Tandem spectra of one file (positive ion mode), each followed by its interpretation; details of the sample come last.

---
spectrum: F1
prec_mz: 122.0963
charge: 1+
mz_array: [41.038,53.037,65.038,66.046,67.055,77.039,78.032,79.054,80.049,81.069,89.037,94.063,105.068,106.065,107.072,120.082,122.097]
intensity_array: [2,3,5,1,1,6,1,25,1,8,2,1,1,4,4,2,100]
ann: ["C3H5+",null,"C5H5+",null,"C5H7+","C6H5+",null,"C6H7+",null,"C6H9+",null,null,null,"C7H8N+","C7H9N+•",null,"precursor"]
Assignment: The ion is C8H12N+. Estimated probability 1.00. RT 882 s.

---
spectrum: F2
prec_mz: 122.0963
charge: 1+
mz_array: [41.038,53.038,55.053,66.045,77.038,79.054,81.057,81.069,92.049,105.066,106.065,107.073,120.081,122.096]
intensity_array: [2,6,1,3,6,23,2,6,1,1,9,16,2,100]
ann: ["C3H5+","C4H5+","C4H7+",null,"C6H5+","C6H7+",null,"C6H9+","C6H6N+",null,"C7H8N+","C7H9N+•",null,"precursor"]
Assignment: Likely formula C8H11N ([M+H]+, ion C8H12N+). Estimated probability 0.98. RT 877 s.
Structure candidates for C8H11N [M+H]+, most likely first: 48% 2,4,6-Trimethylpyridine, Cc1cc(C)nc(C)c1 | 6% 2,3,6-trimethylpyridine, Cc1ccc(C)c(C)n1 | 46% other

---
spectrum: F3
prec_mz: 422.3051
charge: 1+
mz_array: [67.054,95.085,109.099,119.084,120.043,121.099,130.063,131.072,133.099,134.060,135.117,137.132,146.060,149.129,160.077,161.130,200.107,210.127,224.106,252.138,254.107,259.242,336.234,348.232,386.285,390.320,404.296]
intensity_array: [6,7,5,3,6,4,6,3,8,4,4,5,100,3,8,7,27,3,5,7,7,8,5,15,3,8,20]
ann: ["C5H7+","C7H11+",null,null,"C7H6NO+",null,null,null,null,null,null,"C10H17+","C9H8NO+",null,null,null,"C13H14NO+",null,null,"C17H18NO+",null,"C19H31+",null,"C24H30NO+",null,null,null]
Assignment: The ion is C28H40NO2+. Estimated probability 1.00. RT 882 s.

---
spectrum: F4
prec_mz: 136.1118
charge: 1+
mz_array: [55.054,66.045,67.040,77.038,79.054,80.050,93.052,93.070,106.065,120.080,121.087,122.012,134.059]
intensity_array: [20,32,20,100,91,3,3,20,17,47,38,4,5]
ann: ["C4H7+",null,null,"C6H5+","C6H7+",null,null,"C7H9+","C7H8N+","C8H10N+",null,null,null]
Assignment: The ion is C9H14N+. Estimated probability 1.00. RT 881 s.

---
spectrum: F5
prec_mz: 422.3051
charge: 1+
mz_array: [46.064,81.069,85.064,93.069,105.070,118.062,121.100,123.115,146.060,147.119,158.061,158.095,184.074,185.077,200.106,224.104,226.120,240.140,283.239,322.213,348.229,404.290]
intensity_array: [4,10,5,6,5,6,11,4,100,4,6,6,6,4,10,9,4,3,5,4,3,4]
ann: [null,"C6H9+","C5H9O+","C7H9+","C8H9+",null,null,null,"C9H8NO+",null,null,"C11H12N+",null,null,"C13H14NO+",null,null,null,null,null,null,null]
Assignment: The ion is C28H40NO2+. Estimated probability 0.96. RT 882 s.

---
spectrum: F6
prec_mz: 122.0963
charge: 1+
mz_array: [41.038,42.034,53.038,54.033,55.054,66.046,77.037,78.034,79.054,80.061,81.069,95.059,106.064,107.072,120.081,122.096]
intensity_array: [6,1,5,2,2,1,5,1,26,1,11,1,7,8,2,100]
ann: ["C3H5+",null,"C4H5+","C3H4N+","C4H7+",null,"C6H5+","C5H4N+","C6H7+",null,"C6H9+",null,"C7H8N+","C7H9N+•",null,"precursor"]
Assignment: The ion is C8H12N+. Estimated probability 1.00. RT 880 s.

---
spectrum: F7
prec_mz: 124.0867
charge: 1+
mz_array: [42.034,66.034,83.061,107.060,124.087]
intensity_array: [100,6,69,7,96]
ann: ["C2H4N+","C4H4N+","C4H7N2+","C6H7N2+","precursor"]
Assignment: The ion is C6H10N3+. Estimated probability 1.00. RT 878 s.

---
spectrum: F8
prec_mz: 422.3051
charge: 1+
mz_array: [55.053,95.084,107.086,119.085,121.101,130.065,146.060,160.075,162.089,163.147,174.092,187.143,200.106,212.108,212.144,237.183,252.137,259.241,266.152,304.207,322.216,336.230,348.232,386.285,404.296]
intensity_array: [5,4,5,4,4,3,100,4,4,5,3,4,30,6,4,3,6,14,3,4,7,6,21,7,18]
ann: ["C4H7+",null,"C8H11+","C9H11+","C9H13+",null,"C9H8NO+",null,null,"C12H19+",null,null,"C13H14NO+",null,null,null,"C17H18NO+","C19H31+",null,null,"C22H28NO+","C23H30NO+","C24H30NO+","C28H36N+","C28H38NO+"]
Assignment: The ion is C28H40NO2+. Estimated probability 1.00. RT 880 s.

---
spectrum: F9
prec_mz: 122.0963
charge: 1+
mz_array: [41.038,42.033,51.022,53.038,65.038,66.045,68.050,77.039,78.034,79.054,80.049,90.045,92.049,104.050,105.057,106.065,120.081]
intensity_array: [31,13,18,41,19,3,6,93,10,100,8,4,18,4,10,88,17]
ann: ["C3H5+","C2H4N+","C4H3+","C4H5+","C5H5+",null,"C4H6N+","C6H5+","C5H4N+","C6H7+","C5H6N+",null,"C6H6N+",null,null,"C7H8N+",null]
Assignment: Likely formula C8H11N ([M+H]+, ion C8H12N+). Class: Pyridines and derivatives. Estimated probability 0.99. RT 879 s.
Structure candidates for C8H11N [M+H]+, most likely first: 28% 2,4,6-Trimethylpyridine, Cc1cc(C)nc(C)c1 | 6% 2,3,6-trimethylpyridine, Cc1ccc(C)c(C)n1 | 4% 2,3,5-Trimethylpyridine, Cc1cnc(C)c(C)c1 | 62% other

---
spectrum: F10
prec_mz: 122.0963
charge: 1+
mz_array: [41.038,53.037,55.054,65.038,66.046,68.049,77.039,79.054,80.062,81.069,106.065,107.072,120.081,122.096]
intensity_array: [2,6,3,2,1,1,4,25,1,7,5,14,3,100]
ann: ["C3H5+",null,"C4H7+","C5H5+",null,"C4H6N+","C6H5+","C6H7+",null,"C6H9+","C7H8N+","C7H9N+•",null,"precursor"]
Assignment: Likely formula C8H11N ([M+H]+, ion C8H12N+). Estimated probability 0.98. RT 883 s.
Structure candidates for C8H11N [M+H]+, most likely first: 48% 2,4,6-Trimethylpyridine, Cc1cc(C)nc(C)c1 | 6% 2,3,6-trimethylpyridine, Cc1ccc(C)c(C)n1 | 46% other

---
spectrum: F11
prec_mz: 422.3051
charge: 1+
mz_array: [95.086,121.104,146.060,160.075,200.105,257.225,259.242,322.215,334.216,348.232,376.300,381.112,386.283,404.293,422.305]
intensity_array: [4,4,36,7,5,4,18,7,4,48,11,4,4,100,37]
ann: ["C7H11+",null,"C9H8NO+","C10H10NO+",null,null,"C19H31+","C22H28NO+",null,"C24H30NO+","C27H38N+",null,null,"C28H38NO+","precursor"]
Assignment: The ion is C28H40NO2+. Estimated probability 1.00. RT 880 s.

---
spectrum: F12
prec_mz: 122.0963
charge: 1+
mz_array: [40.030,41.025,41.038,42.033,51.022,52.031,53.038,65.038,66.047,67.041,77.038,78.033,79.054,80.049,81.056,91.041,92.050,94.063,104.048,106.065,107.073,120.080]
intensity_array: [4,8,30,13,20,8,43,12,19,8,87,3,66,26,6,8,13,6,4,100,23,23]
ann: [null,null,"C3H5+","C2H4N+",null,null,"C4H5+","C5H5+",null,null,"C6H5+",null,"C6H7+","C5H6N+",null,null,"C6H6N+",null,null,"C7H8N+","C7H9N+•",null]
Assignment: Likely formula C8H11N ([M+H]+, ion C8H12N+). Estimated probability 0.99. RT 878 s.
Structure candidates for C8H11N [M+H]+, most likely first: 28% 2,4,6-Trimethylpyridine, Cc1cc(C)nc(C)c1 | 6% 2,3,6-trimethylpyridine, Cc1ccc(C)c(C)n1 | 4% 2,3,5-Trimethylpyridine, Cc1cnc(C)c(C)c1 | 62% other

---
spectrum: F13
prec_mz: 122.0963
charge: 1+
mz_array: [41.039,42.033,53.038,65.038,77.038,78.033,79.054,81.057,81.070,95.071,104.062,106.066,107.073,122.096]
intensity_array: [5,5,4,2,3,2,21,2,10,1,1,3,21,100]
ann: ["C3H5+","C2H4N+","C4H5+","C5H5+","C6H5+","C5H4N+","C6H7+",null,"C6H9+",null,null,"C7H8N+","C7H9N+•","precursor"]
Assignment: The ion is C8H12N+. Estimated probability 1.00. RT 879 s.

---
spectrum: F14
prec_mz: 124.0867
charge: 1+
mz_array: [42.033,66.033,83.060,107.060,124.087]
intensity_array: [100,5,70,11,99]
ann: ["C2H4N+",null,"C4H7N2+","C6H7N2+","precursor"]
Assignment: The ion is C6H10N3+. Estimated probability 1.00. RT 879 s.

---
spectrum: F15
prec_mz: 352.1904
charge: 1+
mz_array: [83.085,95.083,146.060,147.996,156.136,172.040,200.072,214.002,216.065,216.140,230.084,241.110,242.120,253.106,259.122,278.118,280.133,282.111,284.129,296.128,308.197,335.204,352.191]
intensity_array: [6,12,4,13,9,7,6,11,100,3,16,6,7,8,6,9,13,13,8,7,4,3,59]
ann: ["C6H11+",null,null,null,null,null,null,null,"C12H10NO3+",null,null,null,null,null,null,"C18H16NO2+","C18H18NO2+","C17H16NO3+",null,"C18H18NO3+",null,null,"precursor"]
Assignment: The ion is C22H26NO3+. Estimated probability 0.96. RT 881 s.

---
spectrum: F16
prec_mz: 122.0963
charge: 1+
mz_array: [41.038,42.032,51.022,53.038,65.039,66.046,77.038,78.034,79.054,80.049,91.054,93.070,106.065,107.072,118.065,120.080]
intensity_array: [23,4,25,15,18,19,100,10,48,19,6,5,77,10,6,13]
ann: ["C3H5+",null,"C4H3+","C4H5+","C5H5+",null,"C6H5+","C5H4N+","C6H7+","C5H6N+","C7H7+","C7H9+","C7H8N+",null,null,null]
Assignment: Likely formula C8H11N ([M+H]+, ion C8H12N+). Estimated probability 1.00. RT 882 s.
Structure candidates for C8H11N [M+H]+, most likely first: 28% 2,4,6-Trimethylpyridine, Cc1cc(C)nc(C)c1 | 6% 2,3,6-trimethylpyridine, Cc1ccc(C)c(C)n1 | 4% 2,3,5-Trimethylpyridine, Cc1cnc(C)c(C)c1 | 62% other

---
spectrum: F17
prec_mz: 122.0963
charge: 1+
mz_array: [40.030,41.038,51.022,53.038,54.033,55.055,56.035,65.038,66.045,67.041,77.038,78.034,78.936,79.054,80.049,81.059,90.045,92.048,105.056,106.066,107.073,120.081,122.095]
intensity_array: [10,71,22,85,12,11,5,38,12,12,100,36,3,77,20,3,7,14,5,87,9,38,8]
ann: [null,"C3H5+","C4H3+","C4H5+","C3H4N+","C4H7+",null,"C5H5+",null,null,"C6H5+","C5H4N+",null,"C6H7+","C5H6N+",null,null,"C6H6N+",null,"C7H8N+",null,null,"precursor"]
Assignment: The ion is C8H12N+. Class: Pyridines and derivatives. Estimated probability 1.00. RT 880 s.

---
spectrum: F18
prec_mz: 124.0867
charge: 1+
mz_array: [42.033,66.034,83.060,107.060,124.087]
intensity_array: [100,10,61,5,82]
ann: ["C2H4N+","C4H4N+","C4H7N2+","C6H7N2+","precursor"]
Assignment: The ion is C6H10N3+. Estimated probability 1.00. RT 883 s.

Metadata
Organism: Aspergillus section Flavi
MS platform: Agilent Quadrupole Time-of-Flight LC/MS
Extract: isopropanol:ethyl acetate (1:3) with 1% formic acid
Time: 7 days
Material: agar culture plugs
Medium: Czapek yeast agar (CYA)
Data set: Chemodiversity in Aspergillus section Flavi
